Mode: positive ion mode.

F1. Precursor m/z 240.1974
strong (>30%): 222.1851 [C14H24NO+] 240.1958 [C14H26NO2+ (precursor)]
weak (<5%): 81.0706 [C6H9+] 85.9170 95.0863 [C7H11+] 109.1017 [C8H13+] 165.1268 177.1632 [C13H21+] 194.1905 [C13H24N+] 195.1739 [C13H23O+] 205.1590 [C14H21O+]
Likely formula C14H25NO2 ([M+H]+, ion C14H26NO2+). Estimated probability 0.74. Elutes at 51.5 min.

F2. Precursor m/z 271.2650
strong (>30%): 57.0710 [C4H9+] 103.0758 [C5H11O2+] 271.2631 [C17H35O2+ (precursor)]
medium (5-30%): 55.0552 [C4H7+] 69.0710 [C5H9+] 71.0865 [C5H11+] 81.0708 [C6H9+] 83.0863 [C6H11+] 85.0654 [C5H9O+] 85.1021 [C6H13+] 95.0861 [C7H11+] 97.0654 [C6H9O+] 97.1019 [C7H13+] 117.0916 [C6H13O2+] 131.1078 [C7H15O2+]
weak (<5%): 73.0657 [C4H9O+] 93.0705 [C7H9+] 107.0860 [C8H11+] 109.1018 [C8H13+] 111.0810 [C7H11O+] 121.1017 [C9H13+] 135.1170 [C10H15+]
Likely formula C17H34O2 ([M+H]+, ion C17H35O2+). Estimated probability 0.99. Elutes at 51.5 min.
Ranked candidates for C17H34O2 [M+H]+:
- 38% Methyl hexadecanoate, CCCCCCCCCCCCCCCC(=O)OC
- 62% other

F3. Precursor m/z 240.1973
strong (>30%): 222.1851 [C14H24NO+] 240.1957 [C14H26NO2+ (precursor)]
medium (5-30%): 177.1639 [C13H21+]
weak (<5%): 79.9550 89.8875
Ion formula C14H26NO2+; adduct and structure open. Estimated probability 0.97. Elutes at 51.4 min.

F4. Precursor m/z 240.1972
strong (>30%): 240.1959 [C14H26NO2+ (precursor)]
medium (5-30%): 172.2091 194.1913 [C13H24N+] 222.1854 [C14H24NO+]
weak (<5%): 78.8978 115.0650
Ion formula C14H26NO2+; adduct and structure open. Estimated probability 0.99. Elutes at 51.4 min.

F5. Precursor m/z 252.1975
strong (>30%): 224.2010 [C14H26NO+] 234.1851 [C15H24NO+] 252.1959 [C15H26NO2+ (precursor)]
medium (5-30%): 82.0295 [C4H4NO+] 108.0450 [C6H6NO+] 110.0607 [C6H8NO+] 152.1072 [C9H14NO+]
weak (<5%): 57.0709 69.0707 81.0707 83.0503 [C5H7O+] 84.0452 85.0653 95.0860 [C7H11+] 96.0450 133.1013 136.0759 [C8H10NO+] 150.0913 [C9H12NO+] 189.1645 [C14H21+] 205.9274 206.1912 210.1854
Ion formula C15H26NO2+; adduct and structure open. Estimated probability 0.99. Elutes at 51.5 min.

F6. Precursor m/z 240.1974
strong (>30%): 222.1858 [C14H24NO+] 240.1957 [C14H26NO2+ (precursor)]
medium (5-30%): 194.1904 [C13H24N+]
weak (<5%): 67.0551 [C5H7+] 96.0813 [C6H10N+] 165.1273 [C11H17O+] 177.1646 [C13H21+] 215.2636
Ion formula C14H26NO2+; adduct and structure open. Estimated probability 1.00. Elutes at 51.5 min.

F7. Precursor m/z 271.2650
strong (>30%): 57.0710 [C4H9+] 103.0759 [C5H11O2+] 271.2632 [C17H35O2+ (precursor)]
medium (5-30%): 55.0552 [C4H7+] 69.0709 [C5H9+] 71.0865 [C5H11+] 81.0707 [C6H9+] 83.0864 [C6H11+] 85.0655 [C5H9O+] 85.1020 [C6H13+] 95.0861 [C7H11+] 97.0654 [C6H9O+] 97.1018 [C7H13+] 107.0855 [C8H11+] 117.0914 [C6H13O2+] 125.0963 [C8H13O+] 135.1169 [C10H15+]
weak (<5%): 89.0605 109.1017 [C8H13+] 111.1173 [C8H15+] 121.1019 [C9H13+] 131.1071 [C7H15O2+]
Likely formula C17H34O2 ([M+H]+, ion C17H35O2+). Estimated probability 0.99. Elutes at 51.6 min.
Ranked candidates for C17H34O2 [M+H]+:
- 38% Methyl hexadecanoate, CCCCCCCCCCCCCCCC(=O)OC
- 62% other

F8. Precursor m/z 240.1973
strong (>30%): 222.1855 [C14H24NO+] 240.1958 [C14H26NO2+ (precursor)]
medium (5-30%): 194.1909 [C13H24N+]
weak (<5%): 63.9934 70.0658 [C4H8N+] 79.9226 225.0556
Ion formula C14H26NO2+; adduct and structure open. Estimated probability 1.00. Elutes at 51.5 min.

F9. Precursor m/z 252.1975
strong (>30%): 224.2010 [C14H26NO+] 234.1856 [C15H24NO+] 252.1959 [C15H26NO2+ (precursor)]
medium (5-30%): 95.0861 [C7H11+] 108.0448 [C6H6NO+] 110.0606 [C6H8NO+] 152.1071 [C9H14NO+]
weak (<5%): 57.0709 81.0708 82.0296 [C4H4NO+] 83.0499 83.0865 85.0656 [C5H9O+] 93.0705 98.0605 107.0859 121.1013 133.1009 136.0757 [C8H10NO+] 189.1642 205.9275 206.1904
Ion formula C15H26NO2+; adduct and structure open. Estimated probability 0.99. Elutes at 51.5 min.

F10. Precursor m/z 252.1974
strong (>30%): 224.2009 [C14H26NO+] 234.1855 [C15H24NO+] 252.1957 [C15H26NO2+ (precursor)]
medium (5-30%): 108.0448 [C6H6NO+] 110.0606 [C6H8NO+] 152.1070 [C9H14NO+] 205.9269
weak (<5%): 57.0709 81.0707 82.0296 83.0498 83.0862 84.0452 85.0656 95.0861 133.1013 136.0761 138.0917 150.0918 189.1630 206.1904 210.1860
Ion formula C15H26NO2+; adduct and structure open. Estimated probability 1.00. Elutes at 51.4 min.

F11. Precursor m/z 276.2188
strong (>30%): 104.0712 [C4H10NO2+] 122.0816 [C4H12NO3+] 258.2066 [C14H28NO3+]
medium (5-30%): 56.0506 86.0609 [C4H8NO+]
weak (<5%): 57.0347 57.0709 64.9565 71.0867 96.9813 115.9412 155.1427 211.9423 229.9267
Likely formula C14H29NO4 ([M+H]+, ion C14H30NO4+). Estimated probability 1.00. Elutes at 51.5 min.
Ranked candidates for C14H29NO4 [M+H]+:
- 15% N-[1,3-dihydroxy-2-(hydroxymethyl)propan-2-yl]decanamide, CCCCCCCCCC(=O)NC(CO)(CO)CO
- 8% CCCCCCCCCC(=O)OCC(N)(CO)CO (in silico)
- 5% [bis(2-hydroxyethyl)amino] decanoate, CCCCCCCCCC(=O)ON(CCO)CCO
- 72% other

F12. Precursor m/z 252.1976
strong (>30%): 224.2010 [C14H26NO+] 234.1856 [C15H24NO+] 252.1958 [C15H26NO2+ (precursor)]
medium (5-30%): 108.0450 [C6H6NO+] 110.0605 [C6H8NO+] 136.0761 [C8H10NO+] 152.1072 [C9H14NO+]
weak (<5%): 57.0709 [C4H9+] 81.0706 [C6H9+] 82.0294 [C4H4NO+] 83.0499 84.0450 85.0656 [C5H9O+] 95.0863 98.0604 121.1014 133.1016 150.0919 168.1384 175.1486 205.9274 206.1901 [C14H24N+]
Ion formula C15H26NO2+; adduct and structure open. Estimated probability 1.00. Elutes at 51.6 min.

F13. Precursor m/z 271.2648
strong (>30%): 57.0709 [C4H9+] 71.0865 [C5H11+] 103.0758 [C5H11O2+] 271.2632 [C17H35O2+ (precursor)]
medium (5-30%): 55.0552 [C4H7+] 69.0709 [C5H9+] 81.0705 [C6H9+] 83.0500 [C5H7O+] 83.0864 [C6H11+] 85.1020 [C6H13+] 95.0861 [C7H11+] 97.1017 [C7H13+] 117.0916 [C6H13O2+] 121.1017 [C9H13+]
weak (<5%): 85.0655 [C5H9O+] 89.0604 97.0651 [C6H9O+] 107.0861 [C8H11+] 109.1013 [C8H13+] 125.0962 [C8H13O+] 131.1064 [C7H15O2+] 135.1167 [C10H15+]
Likely formula C17H34O2 ([M+H]+, ion C17H35O2+). Estimated probability 0.99. Elutes at 51.5 min.
Ranked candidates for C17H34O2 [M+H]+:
- 38% Methyl hexadecanoate, CCCCCCCCCCCCCCCC(=O)OC
- 62% other

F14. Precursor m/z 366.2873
strong (>30%): 57.0346 [C3H5O+]
medium (5-30%): 59.0502 [C3H7O+] 99.0812 [C6H11O+] 115.0759 [C6H11O2+] 157.1227 [C9H17O2+]
weak (<5%): 97.0650 101.0967 117.0914 274.9183
Likely formula C18H36O6 ([M+NH4]+, ion C18H40NO6+). Estimated probability 0.99. Elutes at 51.4 min.
Ranked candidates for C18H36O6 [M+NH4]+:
- 38% C=CCOCC(C)OCC(C)OCC(C)OCC(C)OCC(C)O
- 17% C=CCOC(C)COC(C)COC(C)COC(C)COC(C)CO
- 16% CC1COC(C)COC(C)COC(C)COC(C)COC(C)CO1
- 29% other

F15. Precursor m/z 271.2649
strong (>30%): 57.0710 [C4H9+] 71.0865 [C5H11+] 103.0760 [C5H11O2+] 271.2632 [C17H35O2+ (precursor)]
medium (5-30%): 55.0552 [C4H7+] 69.0709 [C5H9+] 81.0707 [C6H9+] 83.0864 [C6H11+] 85.0655 [C5H9O+] 85.1020 [C6H13+] 95.0860 [C7H11+] 97.1021 [C7H13+] 117.0914 [C6H13O2+] 131.1064 [C7H15O2+]
weak (<5%): 83.0499 [C5H7O+] 93.0704 [C7H9+] 97.0652 [C6H9O+] 107.0861 [C8H11+] 109.1018 [C8H13+] 121.1010 [C9H13+] 135.1174 [C10H15+] 153.1270
Likely formula C17H34O2 ([M+H]+, ion C17H35O2+). Estimated probability 0.99. Elutes at 51.5 min.
Ranked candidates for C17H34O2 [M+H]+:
- 38% Methyl hexadecanoate, CCCCCCCCCCCCCCCC(=O)OC
- 62% other

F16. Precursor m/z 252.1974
strong (>30%): 224.2010 [C14H26NO+] 234.1854 [C15H24NO+] 252.1958 [C15H26NO2+ (precursor)]
medium (5-30%): 82.0295 [C4H4NO+] 108.0448 [C6H6NO+] 110.0606 [C6H8NO+] 152.1071 [C9H14NO+]
weak (<5%): 57.0709 81.0705 83.0498 [C5H7O+] 83.0862 84.0450 85.0657 [C5H9O+] 95.0862 [C7H11+] 96.0449 98.0606 119.0857 136.0755 [C8H10NO+] 150.0909 189.1645 206.1905 [C14H24N+] 210.1853
Ion formula C15H26NO2+; adduct and structure open. Estimated probability 1.00. Elutes at 51.5 min.

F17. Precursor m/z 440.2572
strong (>30%): 175.0867 [C10H11N2O+] 177.0659 [C9H9N2O2+] 201.0660 [C11H9N2O2+] 219.0762 [C11H11N2O3+] 440.2563 [C25H34N3O4+ (precursor)]
medium (5-30%): 187.0506 [C10H7N2O2+] 218.0920 [C11H12N3O2+] 222.1853 [C14H24NO+] 394.2478 [C24H32N3O2+] 408.2301 [C24H30N3O3+] 422.2447 [C25H32N3O3+]
weak (<5%): 64.9688 176.0712 366.2525 398.2774
Best ion formula, uncertain: C25H34N3O4+. Estimated probability 0.82. Elutes at 51.4 min.

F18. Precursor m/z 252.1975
strong (>30%): 224.2010 [C14H26NO+] 252.1959 [C15H26NO2+ (precursor)]
medium (5-30%): 108.0449 [C6H6NO+] 110.0605 [C6H8NO+] 136.0760 [C8H10NO+] 152.1071 [C9H14NO+] 234.1852 [C15H24NO+]
weak (<5%): 70.0660 81.0708 82.0297 [C4H4NO+] 83.0500 84.0454 85.0657 95.0862 98.0607 107.0856 133.1017 150.0912 189.1643 205.9277 206.1906 [C14H24N+] 207.1741
Ion formula C15H26NO2+; adduct and structure open. Estimated probability 1.00. Elutes at 51.5 min.

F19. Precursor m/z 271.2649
strong (>30%): 57.0710 [C4H9+] 103.0760 [C5H11O2+] 271.2631 [C17H35O2+ (precursor)]
medium (5-30%): 55.0553 [C4H7+] 69.0709 [C5H9+] 71.0865 [C5H11+] 81.0707 [C6H9+] 83.0864 [C6H11+] 85.1019 [C6H13+] 95.0863 [C7H11+] 97.1020 [C7H13+] 117.0915 [C6H13O2+] 135.1177 [C10H15+]
weak (<5%): 67.0551 [C5H7+] 73.0657 [C4H9O+] 83.0499 [C5H7O+] 85.0657 [C5H9O+] 89.0602 97.0656 [C6H9O+] 109.1020 [C8H13+] 111.0808 [C7H11O+] 121.1018 [C9H13+]
Likely formula C17H34O2 ([M+H]+, ion C17H35O2+). Estimated probability 0.99. Elutes at 51.5 min.
Ranked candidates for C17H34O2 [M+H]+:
- 38% Methyl hexadecanoate, CCCCCCCCCCCCCCCC(=O)OC
- 62% other

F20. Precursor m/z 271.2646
strong (>30%): 57.0710 [C4H9+] 71.0865 [C5H11+] 103.0760 [C5H11O2+] 271.2632 [C17H35O2+ (precursor)]
medium (5-30%): 55.0553 [C4H7+] 69.0709 [C5H9+] 81.0708 [C6H9+] 83.0864 [C6H11+] 85.1018 [C6H13+] 95.0862 [C7H11+] 97.0654 [C6H9O+] 97.1019 [C7H13+] 117.0914 [C6H13O2+]
weak (<5%): 83.0499 [C5H7O+] 85.0655 [C5H9O+] 101.0608 [C5H9O2+] 107.0861 [C8H11+] 121.1020 [C9H13+] 125.0968 [C8H13O+] 131.1071 [C7H15O2+] 135.1170 [C10H15+] 139.1120 [C9H15O+]
Likely formula C17H34O2 ([M+H]+, ion C17H35O2+). Likely class: Fatty Acyls. Estimated probability 0.99. Elutes at 51.4 min.
Ranked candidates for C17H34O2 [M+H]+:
- 38% Methyl hexadecanoate, CCCCCCCCCCCCCCCC(=O)OC
- 62% other

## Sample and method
Organism: Streptomyces coelicolor
Mass spectrometer: Diones UltiMate 3000
Preparation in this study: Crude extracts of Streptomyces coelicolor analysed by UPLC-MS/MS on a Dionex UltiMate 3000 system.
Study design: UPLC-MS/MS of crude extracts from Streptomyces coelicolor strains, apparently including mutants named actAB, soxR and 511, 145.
Dataset: Streptomyces data August 2019
